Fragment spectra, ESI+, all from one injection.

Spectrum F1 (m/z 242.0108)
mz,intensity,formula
89.0395,15,
107.0495,11,
115.0535,12,
116.0490,83,C8H6N+
119.0500,14,
120.0436,13,
125.0563,11,
126.0224,10,
132.0451,15,
133.0502,81,
134.0588,29,
138.0907,13,
144.0432,147,C9H6NO+ (loss of H2O4S)
145.0471,14,
147.0450,10,
154.0271,17,
161.0464,389,C9H7NO2+•
162.0536,999,C9H8NO2+ (loss of SO3)
163.0571,79,
164.0164,55,C8H6NOS+ (loss of CH2O4)
176.0352,15,
177.1369,13,
223.1420,10,
240.0315,53,
Assignment: Likely formula C9H7NO5S ([M+H]+, ion C9H8NO5S+). Confidence 0.97. Eluted at 140 s.
Chance of each structure for C9H7NO5S [M+H]+: (2-oxo-1H-quinolin-8-yl) hydrogen sulfate, O=c1ccc2cccc(OS(=O)(=O)O)c2[nH]1 0.24; (8-hydroxyquinolin-5-yl) hydrogen sulfate, O=S(=O)(O)Oc1ccc(O)c2ncccc12 0.10; 2,8-Quinolinediol 2-sulfate, O=S(=O)(O)Oc1ccc2cccc(O)c2n1 0.03; not listed 0.63

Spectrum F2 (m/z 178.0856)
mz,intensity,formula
89.0383,42,C7H5+ (loss of C3H7NO2)
91.0551,142,
94.0384,72,
115.0531,40,
117.0570,999,C8H7N+•
118.0642,310,C8H8N+ (loss of C2H4O2)
119.0503,39,
120.0811,35,
130.0630,175,
131.0725,87,
132.0793,261,C9H10N+ (loss of CH2O2)
134.0976,170,
137.0557,64,
145.0508,107,C9H7NO+•
160.0745,548,C10H10NO+ (loss of H2O)
161.0802,53,
164.0430,73,
178.0857,92,precursor
Assignment: Likely formula C10H11NO2 ([M+H]+, ion C10H12NO2+). Confidence 0.96. Eluted at 149 s.
Chance of each structure for C10H11NO2 [M+H]+: 3-[2-(methylamino)phenyl]prop-2-enoic acid, CNc1ccccc1C=CC(=O)O 0.33; not listed 0.67

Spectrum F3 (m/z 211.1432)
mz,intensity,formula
81.0446,99,C4H5N2+
82.0523,188,
83.0557,12,
95.0602,118,C5H7N2+
96.0677,31,
108.0671,16,
109.0760,49,C6H9N2+
121.0755,29,
122.0841,27,
123.0914,24,
137.1067,20,
151.1217,20,
165.1377,613,C10H17N2+ (loss of CH2O2)
166.1412,37,
175.1209,23,
193.1326,999,C11H17N2O+ (loss of H2O)
194.1353,101,
195.1405,10,
211.1430,100,precursor
Assignment: Likely formula C11H18N2O2 ([M+H]+, ion C11H19N2O2+). Likely class: Fatty Acyls. Confidence 0.99. Eluted at 159 s.
Chance of each structure for C11H18N2O2 [M+H]+: 8-(1H-imidazol-5-yl)octanoic acid, O=C(O)CCCCCCCc1cnc[nH]1 0.44; not listed 0.56

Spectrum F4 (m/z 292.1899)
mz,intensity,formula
84.0423,62,
93.0693,121,C7H9+
95.0845,88,C7H11+
105.0691,123,C8H9+
107.0493,62,C7H7O+
107.0847,171,C8H11+
117.0696,51,C9H9+
119.0874,54,
121.0637,76,C8H9O+
123.0789,61,C8H11O+
130.0641,368,C9H8N+
131.0660,58,
131.0831,67,
133.0989,96,
135.0805,144,C9H11O+
145.1013,98,C11H13+
147.1160,68,C11H15+
153.0888,57,
157.1007,75,C12H13+
159.1159,127,C12H15+
161.0945,79,C11H13O+
169.0978,80,
173.0946,112,C12H13O+
187.1125,65,
187.1480,82,C14H19+
201.1622,85,C15H21+ (loss of C2H5NO3)
204.1332,53,
211.1471,343,C16H19+ (loss of CH7NO3)
212.1482,64,
214.1342,59,C15H18O+•
229.1583,470,C16H21O+ (loss of CH5NO2)
230.1580,66,
246.1833,131,C16H24NO+ (loss of CH2O2)
275.1642,234,
290.1746,67,
292.1895,999,precursor
Assignment: Composition C17H26NO3+; not identified further. Confidence 0.96. Eluted at 178 s.

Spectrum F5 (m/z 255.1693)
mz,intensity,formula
79.0549,19,
81.0691,31,
93.0699,27,
95.0583,34,
105.0687,77,C8H9+
107.0600,128,C6H7N2+
107.0831,23,
108.0678,239,C6H8N2+•
109.0706,31,
109.1007,24,
121.0753,88,C7H9N2+
121.0994,31,
126.0778,38,
132.0837,18,
133.0646,21,
134.0578,21,
135.0904,41,C8H11N2+
136.1097,18,
139.0873,27,
147.0666,31,
149.0635,21,
154.1203,20,
163.1207,21,
177.1355,23,
181.0441,21,
191.1530,421,C12H19N2+ (loss of CH2O2 + H2O)
192.1573,47,
198.1449,22,
209.1618,42,
219.1479,999,C13H19N2O+ (loss of 2 H2O)
220.1513,120,
237.1586,589,C13H21N2O2+ (loss of H2O)
238.1626,65,
239.1695,19,
253.1109,22,
255.1696,530,precursor
Assignment: Composition C13H23N2O3+; not identified further. Confidence 0.98. Eluted at 168 s.
Chance of each structure for C13H22N2O3 [M+H]+: O=C(O)CCCCCCCCC(O)c1cnc[nH]1 (in silico) 0.11; not listed 0.89

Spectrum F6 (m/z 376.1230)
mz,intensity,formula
85.0280,11,
113.0209,12,
122.0584,12,
123.0431,81,C7H7O2+
137.0587,302,C8H9O2+
138.0624,22,
141.0172,33,
147.0437,14,
165.0541,999,C9H9O3+
166.0569,122,
183.0640,140,C9H11O4+
184.0676,14,
220.1185,27,
248.0638,12,
Assignment: Likely formula C15H18O10 ([M+NH4]+, ion C15H22NO10+). Likely class: Organooxygen compounds. Confidence 0.98. Eluted at 47 s.
Chance of each structure for C15H18O10 [M+NH4]+: O=C(O)CCc1cc(O)cc(OC2OC(C(=O)O)C(O)C(O)C2O)c1 0.08; O=C(CCc1cc(O)cc(O)c1)OC1OC(C(=O)O)C(O)C(O)C1O (in silico) 0.03; not listed 0.89

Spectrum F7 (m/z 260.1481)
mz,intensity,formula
70.0276,58,C3H4NO+
74.0236,229,C2H4NO2+
79.0554,59,
81.0694,156,C6H9+
83.0851,185,C6H11+
93.0687,112,C7H9+
97.1009,346,C7H13+
105.0679,91,
107.0849,242,C8H11+
109.0278,74,C6H5O2+
109.1010,59,C8H13+
120.0800,222,C8H10N+
123.1167,391,C9H15+
125.0954,520,C8H13O+
130.0645,124,C9H8N+
133.1008,272,
135.0808,114,
138.1261,117,C9H16N+
151.1113,75,C10H15O+
153.0898,123,C9H13O2+
157.0755,123,
158.0569,83,
161.0950,99,C11H13O+ (loss of CH9NO4)
166.1216,222,C10H16NO+ (loss of C2H6O4)
168.1386,59,
169.1208,188,C10H17O2+ (loss of C2H5NO3)
171.1001,276,C9H15O3+ (loss of C3H7NO2)
178.1210,59,C11H16NO+ (loss of CH6O4)
179.1044,58,
182.1542,133,
184.1319,312,C10H18NO2+ (loss of C2H4O3)
189.1115,128,C9H17O4+ (loss of C3H5NO)
196.1323,999,C11H18NO2+ (loss of CH2O2 + H2O)
197.1346,102,
198.0924,62,
214.1427,128,C11H20NO3+ (loss of CH2O2)
Assignment: Likely formula C12H21NO5 ([M+H]+, ion C12H22NO5+). Confidence 0.89. Eluted at 165 s.

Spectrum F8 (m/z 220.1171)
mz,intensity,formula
67.0536,46,C5H7+
69.0720,64,
70.0284,198,C3H4NO+
71.0337,34,
72.0442,106,C3H6NO+
73.0288,46,C3H5O2+
74.0251,40,
83.0493,38,C5H7O+
85.0647,155,C5H9O+
90.0550,462,C3H8NO2+
91.0200,44,
91.0555,44,
95.0480,388,C6H7O+
96.0536,39,
96.0796,195,C6H10N+
98.0233,810,C4H4NO2+
100.0763,89,
103.0739,146,C5H11O2+
105.0710,34,
112.0756,58,C6H10NO+
113.0583,107,C6H9O2+
114.0911,51,
116.0335,61,C4H6NO3+
124.0747,999,C7H10NO+ (loss of C2H8O4)
125.0787,100,
142.0844,203,
144.0806,44,
147.0852,44,
156.1001,59,C8H14NO2+ (loss of CH2O2 + H2O)
166.0848,35,
172.0873,32,
174.1123,48,C8H16NO3+ (loss of CH2O2)
177.1126,42,
184.0955,258,C9H14NO3+ (loss of 2 H2O)
202.1065,266,C9H16NO4+ (loss of H2O)
220.1142,88,precursor
Assignment: Tentative: pantothenic acid (C9H17NO5, [M+H]+), CC(C)(CO)C(O)C(=O)NCCC(=O)O, or a close isomer. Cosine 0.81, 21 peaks. Eluted at 45 s.

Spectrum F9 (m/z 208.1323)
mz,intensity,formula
65.0396,16,
91.0542,22,
92.0492,384,C6H6N+
93.0568,251,C6H7N+•
94.0631,40,
95.0616,18,
96.0434,16,
96.0741,10,
106.0644,269,C7H8N+
107.0716,29,
109.0645,11,
110.0596,13,
117.0552,12,
118.0645,34,
119.0723,29,
120.0802,49,C8H10N+ (loss of C4H8O2)
128.0476,54,
129.0522,16,
132.0785,76,
133.0878,33,
134.0951,38,
146.0592,125,C9H8NO+ (loss of C3H10O)
148.1116,13,
149.0572,12,
150.1274,25,
151.0755,23,
151.1245,10,
162.1273,171,C11H16N+ (loss of CH2O2)
163.1327,22,
165.1389,10,
190.1215,999,C12H16NO+ (loss of H2O)
191.1241,98,
193.0190,16,
193.1310,28,
208.1316,159,precursor
Assignment: Composition C12H18NO2+; not identified further. Confidence 1.00. Eluted at 167 s.

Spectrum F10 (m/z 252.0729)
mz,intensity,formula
67.0535,58,C5H7+
70.0651,54,
79.0530,70,C6H7+
81.0352,59,
84.0817,62,
85.0284,104,C4H5O2+
103.0543,58,
119.0353,133,C5H3N4+
121.0520,97,
123.0838,88,
131.0713,54,
135.0692,104,
136.0613,610,C5H6N5+
137.0605,115,
137.0967,134,
145.0500,56,C7H5N4+
146.0428,92,
148.0607,372,C6H6N5+
152.0726,80,
159.0902,66,
160.0592,62,
161.0688,123,C7H7N5+•
162.0770,999,C7H8N5+ (loss of C2H2O4)
163.0775,65,
167.0792,65,
167.1160,68,
175.1456,56,
188.0557,386,C8H6N5O+ (loss of CH2O2 + H2O)
189.0601,100,
190.0613,73,
192.0508,303,C7H6N5O2+ (loss of C2H4O2)
192.1041,137,
195.1120,110,
232.0765,75,
236.0667,92,
252.0714,112,precursor
Assignment: Likely formula C9H9N5O4 ([M+H]+, ion C9H10N5O4+). Likely class: Carboxylic acids and derivatives. Confidence 0.94. Eluted at 28 s.
Chance of each structure for C9H9N5O4 [M+H]+: 2-(9H-purin-6-ylamino)butanedioic acid, O=C(O)CC(Nc1ncnc2[nH]cnc12)C(=O)O 0.53; O=C(O)CC(N=c1ncnc2[nH][nH]cc1-2)C(=O)O (in silico) 0.04; not listed 0.43

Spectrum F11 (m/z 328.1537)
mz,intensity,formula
155.0844,21,
165.0682,27,
183.0790,63,C13H11O+
195.0791,30,
199.0744,46,C13H11O2+
211.0743,999,C14H11O2+
212.0778,120,
213.0847,20,
219.0789,23,
223.0747,62,C15H11O2+
224.0779,16,
225.0890,79,C15H13O2+
229.1011,38,
237.0905,81,C16H13O2+ (loss of C3H9NO2)
238.0943,16,
239.1040,14,
241.0854,227,C15H13O3+ (loss of C4H9NO)
242.0886,34,
247.1107,61,C18H15O+ (loss of CH7NO3)
249.0899,41,C17H13O2+ (loss of C2H9NO2)
250.0970,54,
251.1042,39,
254.1156,13,
257.0950,90,C19H13O+ (loss of H9NO3)
258.0973,14,
260.0818,16,
265.1200,34,
266.0919,25,
267.0997,16,
275.1059,314,C19H15O2+ (loss of 2 H2O + NH3)
276.1091,55,
278.0930,15,
285.1118,66,C17H17O4+ (loss of C2H5N)
293.1157,46,C19H17O3+ (loss of H2O + NH3)
311.1273,25,
328.1542,37,precursor
Assignment: Composition C19H22NO4+; not identified further. Confidence 0.97. Eluted at 170 s.

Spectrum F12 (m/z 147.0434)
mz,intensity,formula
65.0385,119,C5H5+ (loss of C4H2O2)
74.0156,45,
91.0542,999,C7H7+ (loss of C2O2)
92.0555,137,
100.1109,74,
115.0545,42,
119.0487,225,C8H7O+ (loss of CO)
128.0502,49,
129.0722,39,
147.0452,106,
Assignment: Composition C9H7O2+; not identified further. Confidence 1.00. Eluted at 159 s.

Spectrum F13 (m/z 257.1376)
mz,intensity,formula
79.0536,25,
91.0538,37,
93.0706,18,
94.0423,22,
95.0842,24,
103.0537,38,
104.0576,18,
105.0697,376,C8H9+
106.0712,21,
107.0510,36,
107.0842,17,
115.0533,17,
119.0875,19,
121.0629,24,
122.0358,90,
124.0518,25,
131.0488,21,
131.0826,17,
133.0640,304,C9H9O+
133.1011,31,
134.0692,20,
135.0794,43,C9H11O+
137.0589,999,C8H9O2+
137.0944,23,
138.0615,91,
147.0809,24,
150.0656,34,
151.0433,17,
163.0742,52,C10H11O2+ (loss of C3H10O3)
165.0892,72,C10H13O2+ (loss of C3H8O3)
173.1035,20,
175.0749,53,C11H11O2+ (loss of C2H10O3)
180.0773,19,
182.0924,24,
193.0806,29,
229.0985,20,
Assignment: Likely formula C13H20O5 ([M+H]+, ion C13H21O5+). Confidence 0.97. Eluted at 179 s.
Chance of each structure for C13H20O5 [M+H]+: 2-[4-(3-Hydroxypropyl)-2-methoxyphenoxy]-1,3-propanediol, COc1cc(CCCO)ccc1OC(CO)CO 0.50; not listed 0.50

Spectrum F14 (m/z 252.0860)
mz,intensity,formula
89.0392,102,
106.0393,14,
117.0328,519,C8H5O+
118.0361,38,
134.0347,85,
145.0275,999,C9H5O2+
146.0312,85,
149.0593,301,C9H9O2+
150.0617,30,
177.0536,584,C10H9O3+ (loss of C2H5NO2)
177.0994,13,
178.0574,55,
219.1471,11,
Assignment: Composition C12H14NO5+; not identified further. Confidence 0.99. Eluted at 177 s.

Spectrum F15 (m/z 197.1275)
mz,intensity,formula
81.0443,215,C4H5N2+
82.0524,351,
83.0573,51,
91.0537,34,
95.0601,248,C5H7N2+
96.0663,95,
98.9752,37,
107.0508,49,
109.0737,63,
121.0759,52,C7H9N2+ (loss of C3H8O2)
122.0750,40,
123.0794,38,
137.1041,62,
138.0937,36,
151.1219,813,C9H15N2+ (loss of CH2O2)
161.1087,36,
179.1173,999,C10H15N2O+ (loss of H2O)
180.1167,77,
197.1289,98,precursor
Assignment: Likely formula C10H16N2O2 ([M+H]+, ion C10H17N2O2+). Confidence 0.96. Eluted at 89 s.
Chance of each structure for C10H16N2O2 [M+H]+: 7-(1H-imidazol-2-yl)heptanoic acid, O=C(O)CCCCCCc1ncc[nH]1 0.15; 7-(1H-imidazol-5-yl)heptanoic acid, O=C(O)CCCCCCc1cnc[nH]1 0.08; not listed 0.77

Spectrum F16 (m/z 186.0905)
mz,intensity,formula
65.0384,24,C5H5+
74.0223,22,
89.0414,18,
91.0555,13,
92.0488,121,C6H6N+ (loss of C6H6O)
97.0996,12,
105.0432,10,
115.0522,32,
116.0489,33,C8H6N+ (loss of C4H6O)
117.0644,17,
120.0426,26,
124.1105,31,
127.0150,11,
127.0522,12,
128.0237,11,
131.0723,41,C9H9N+•
141.0690,35,C11H9+ (loss of CH3NO)
142.0648,12,C10H8N+ (loss of C2H4O)
143.0726,62,C10H9N+•
144.0450,29,
144.0769,21,
145.0651,11,
152.1093,11,
153.0570,50,C11H7N+•
154.0599,15,
155.0596,11,
156.0788,14,
157.0885,41,C11H11N+•
158.0954,258,C11H12N+ (loss of CO)
159.1001,27,
162.0534,38,
167.0726,40,C12H9N+•
168.0806,33,C12H10N+ (loss of H2O)
169.1303,13,
170.0607,14,
186.0906,999,precursor
Assignment: Likely formula C12H11NO ([M+H]+, ion C12H12NO+). Confidence 0.94. Eluted at 128 s.
Chance of each structure for C12H11NO [M+H]+: 2-[(E)-prop-1-enyl]quinolin-8-ol, CC=Cc1ccc2cccc(O)c2n1 0.28; Pirfenidone, Cc1ccc(=O)n(-c2ccccc2)c1 0.12; 2-[(E)-prop-1-enyl]-1H-quinolin-4-one, CC=Cc1cc(=O)c2ccccc2[nH]1 0.07; not listed 0.53

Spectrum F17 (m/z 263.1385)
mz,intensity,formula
77.0380,22,
80.0492,32,
93.0693,44,C7H9+
103.0549,104,
105.0688,48,C8H9+
107.0839,47,
109.0647,30,
116.0689,104,
119.0712,24,
120.0801,999,C8H10N+
121.0844,93,
123.0790,40,
124.0755,37,
130.0642,38,
131.0829,40,
132.0777,27,
133.1005,49,
134.0950,64,C9H12N+
137.0951,27,
138.0924,50,
142.0836,26,
143.0849,66,C11H11+
145.0999,24,
146.0984,25,
149.0957,23,
155.0635,27,
158.0966,37,
160.0777,26,
169.0827,38,
177.0529,23,
183.1034,37,
184.0971,40,
202.1116,30,
216.1410,25,
245.1359,32,
246.1522,36,
Assignment: Likely formula C14H18N2O3 ([M+H]+, ion C14H19N2O3+). Likely class: Carboxylic acids and derivatives. Confidence 0.93. Eluted at 170 s.

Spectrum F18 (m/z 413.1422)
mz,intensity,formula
102.0543,11,C4H8NO2+
120.0639,43,
136.0613,999,C5H6N5+ protonated adenine
137.0626,75,
147.0414,19,
162.0404,746,C6H4N5O+
163.0415,52,
167.0731,12,
209.0775,18,
224.1639,12,
227.1227,34,
229.1233,15,
237.1090,16,
240.0315,36,
267.1105,13,
267.1679,18,
274.9871,19,
281.0978,328,C10H13N6O4+ from *n1cnc2c(NC(=O)NC(C(=O)O)C(C)O)ncnc21
282.0995,48,
283.1645,11,
288.1955,20,
290.0066,11,
292.9962,29,
377.2523,10,
Assignment: C15H20N6O8, seen as [M+H]+. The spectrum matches N6-Threonylcarbamoyladenosine, CC(O)C(NC(=O)Nc1ncnc2c1ncn2C1OC(CO)C(O)C1O)C(=O)O (MSI level 2). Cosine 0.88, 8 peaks. Eluted at 160 s.

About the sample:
Organism or sample type: Mus musculus
Acquired on: maXis
Preparation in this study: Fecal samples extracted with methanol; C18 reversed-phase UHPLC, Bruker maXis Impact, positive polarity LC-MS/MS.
Sample: extract: methanol; material: feces; method: C18 RP-UHPLC, positive mode, maXis Impact
Project: SEED Mouse Fecal
MassIVE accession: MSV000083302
